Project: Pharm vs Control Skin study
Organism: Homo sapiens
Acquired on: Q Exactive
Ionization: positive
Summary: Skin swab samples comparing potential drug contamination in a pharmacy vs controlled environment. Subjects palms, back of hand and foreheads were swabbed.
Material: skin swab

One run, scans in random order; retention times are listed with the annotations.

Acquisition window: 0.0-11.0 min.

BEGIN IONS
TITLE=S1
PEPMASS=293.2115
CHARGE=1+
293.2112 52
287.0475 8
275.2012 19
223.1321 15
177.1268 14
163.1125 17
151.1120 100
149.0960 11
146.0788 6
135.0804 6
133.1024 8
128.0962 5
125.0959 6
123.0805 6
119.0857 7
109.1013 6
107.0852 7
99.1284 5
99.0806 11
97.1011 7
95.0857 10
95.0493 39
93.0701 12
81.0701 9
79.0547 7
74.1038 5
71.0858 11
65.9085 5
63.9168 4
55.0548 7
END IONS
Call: Ion formula C18H29O3+; adduct and structure open. RT = 5.8 min

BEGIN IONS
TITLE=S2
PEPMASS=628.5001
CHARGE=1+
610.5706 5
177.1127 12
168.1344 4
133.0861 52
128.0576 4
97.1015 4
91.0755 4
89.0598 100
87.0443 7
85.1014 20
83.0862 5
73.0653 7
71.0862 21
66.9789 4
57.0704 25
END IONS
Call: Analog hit: Polidocanol | CCCCCCCCCCCCOCCOCCOCCOCCOCCOCCOCCOCCOCCO | [M+NH4]+ | delta +28.0313 | +C2H4. 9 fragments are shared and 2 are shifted. So [M+NH4]+ of C32H66O10. Most simply C2H4 more (chain two carbons longer, or two methyls), position undetermined. The scaffold is a hypothesis. RT = 6.0 min

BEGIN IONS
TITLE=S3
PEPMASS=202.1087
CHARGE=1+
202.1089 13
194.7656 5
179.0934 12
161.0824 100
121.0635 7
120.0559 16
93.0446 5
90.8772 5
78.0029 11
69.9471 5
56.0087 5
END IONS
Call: Ion formula C10H12N5+; adduct and structure open. RT = 8.4 min

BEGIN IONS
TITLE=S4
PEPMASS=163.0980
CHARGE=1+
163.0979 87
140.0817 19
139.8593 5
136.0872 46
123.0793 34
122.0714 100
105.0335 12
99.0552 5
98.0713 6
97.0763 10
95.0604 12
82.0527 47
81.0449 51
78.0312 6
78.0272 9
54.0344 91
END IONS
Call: Ion formula C8H11N4+; adduct and structure open. RT = 8.0 min

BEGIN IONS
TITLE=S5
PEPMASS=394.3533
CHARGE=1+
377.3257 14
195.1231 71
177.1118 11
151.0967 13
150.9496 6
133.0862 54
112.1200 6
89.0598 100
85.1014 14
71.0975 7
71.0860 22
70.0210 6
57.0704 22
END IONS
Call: C21H48NO5+; most likely C21H44O5 as [M+NH4]+. No structure assigned. Class: Organooxygen compounds. RT = 6.2 min.
Possible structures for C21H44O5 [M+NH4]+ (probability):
  2-[2-[2-(2-tridecoxyethoxy)ethoxy]ethoxy]ethanol, CCCCCCCCCCCCCOCCOCCOCCOCCO, p=0.30
  2-[2-[2-[2-(11-methyldodecoxy)ethoxy]ethoxy]ethoxy]ethanol, CC(C)CCCCCCCCCCOCCOCCOCCOCCO, p=0.05
  other, p=0.65

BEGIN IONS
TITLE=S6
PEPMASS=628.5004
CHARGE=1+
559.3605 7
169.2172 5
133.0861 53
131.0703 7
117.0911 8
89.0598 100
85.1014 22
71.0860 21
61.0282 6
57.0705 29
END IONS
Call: C32H70NO10+; most likely C32H66O10 as [M+NH4]+. No structure assigned. RT = 6.4 min.
Possible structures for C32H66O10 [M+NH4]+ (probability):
  CCCCCCCCCCCCCCOCCOCCOCCOCCOCCOCCOCCOCCOCCO, p=0.50
  other, p=0.50

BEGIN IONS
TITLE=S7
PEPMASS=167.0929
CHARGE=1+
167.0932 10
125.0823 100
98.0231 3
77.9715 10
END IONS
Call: C7H11N4O+; most likely C7H10N4O as [M+H]+. No structure assigned. RT = 8.8 min.
Possible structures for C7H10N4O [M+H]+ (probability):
  CC(=O)Nc1ncc(C)c(N)n1 (in silico), p=0.12
  CC(=O)Nc1nnc(C)c(C)n1 (in silico), p=0.07
  other, p=0.81

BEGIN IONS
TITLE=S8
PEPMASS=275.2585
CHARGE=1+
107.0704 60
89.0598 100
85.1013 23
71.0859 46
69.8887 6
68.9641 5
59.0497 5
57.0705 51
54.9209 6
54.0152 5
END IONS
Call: C16H35O3+; most likely C16H34O3 as [M+H]+. No structure assigned. RT = 6.0 min.
Possible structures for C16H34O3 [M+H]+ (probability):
  2-(2-dodecoxyethoxy)ethanol, CCCCCCCCCCCCOCCOCCO, p=0.52
  other, p=0.48

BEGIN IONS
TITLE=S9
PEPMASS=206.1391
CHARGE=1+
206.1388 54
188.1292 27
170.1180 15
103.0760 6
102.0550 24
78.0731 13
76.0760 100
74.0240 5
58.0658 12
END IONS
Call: Neutral formula C9H19NO4 ([M+H]+); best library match Dexpanthenol, SMILES CC(C)(CO)C(O)C(=O)NCCCO. RT = 5.7 min

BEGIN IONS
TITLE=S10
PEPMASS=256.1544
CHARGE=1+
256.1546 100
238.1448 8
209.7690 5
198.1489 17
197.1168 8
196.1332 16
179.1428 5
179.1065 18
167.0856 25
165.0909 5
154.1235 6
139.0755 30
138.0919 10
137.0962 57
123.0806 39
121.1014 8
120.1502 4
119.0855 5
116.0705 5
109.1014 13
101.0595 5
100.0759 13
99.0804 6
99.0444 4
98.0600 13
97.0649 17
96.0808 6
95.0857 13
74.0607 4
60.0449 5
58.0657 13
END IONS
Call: Tentative composition C13H22NO4+. RT = 10.2 min

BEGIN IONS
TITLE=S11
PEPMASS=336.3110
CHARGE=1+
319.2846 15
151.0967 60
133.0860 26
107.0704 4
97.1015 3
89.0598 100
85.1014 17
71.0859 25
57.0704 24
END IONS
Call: Triethylene Glycol Monododecyl Ether, CCCCCCCCCCCCOCCOCCOCCO or a close isomer (C18H38O4, [M+NH4]+). RT = 6.0 min.
Possible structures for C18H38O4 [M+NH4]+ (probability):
  Triethylene Glycol Monododecyl Ether, CCCCCCCCCCCCOCCOCCOCCO, p=0.39
  2-[2-[2-(10-methylundecoxy)ethoxy]ethoxy]ethanol, CC(C)CCCCCCCCCOCCOCCOCCO, p=0.06
  2-[2-[2-(3-methylundecoxy)ethoxy]ethoxy]ethanol, CCCCCCCCC(C)CCOCCOCCOCCO, p=0.05
  2-[2-[2-(9-methylundecoxy)ethoxy]ethoxy]ethanol, CCC(C)CCCCCCCCOCCOCCOCCO, p=0.04
  2-[2-[2-(5-methylundecoxy)ethoxy]ethoxy]ethanol, CCCCCCC(C)CCCCOCCOCCOCCO, p=0.03
  other, p=0.43

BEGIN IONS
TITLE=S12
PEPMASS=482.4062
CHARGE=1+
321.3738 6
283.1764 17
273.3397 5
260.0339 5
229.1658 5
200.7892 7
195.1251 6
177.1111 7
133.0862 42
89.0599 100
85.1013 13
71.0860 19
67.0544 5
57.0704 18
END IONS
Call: C25H56NO7+; most likely C25H52O7 as [M+NH4]+. No structure assigned. Class: Organooxygen compounds. RT = 6.1 min.
Possible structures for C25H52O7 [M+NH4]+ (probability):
  CCCCCCCCCCCCCOCCOCCOCCOCCOCCOCCO, p=0.30
  CC(C)CCCCCCCCCCOCCOCCOCCOCCOCCOCCO, p=0.11
  other, p=0.59
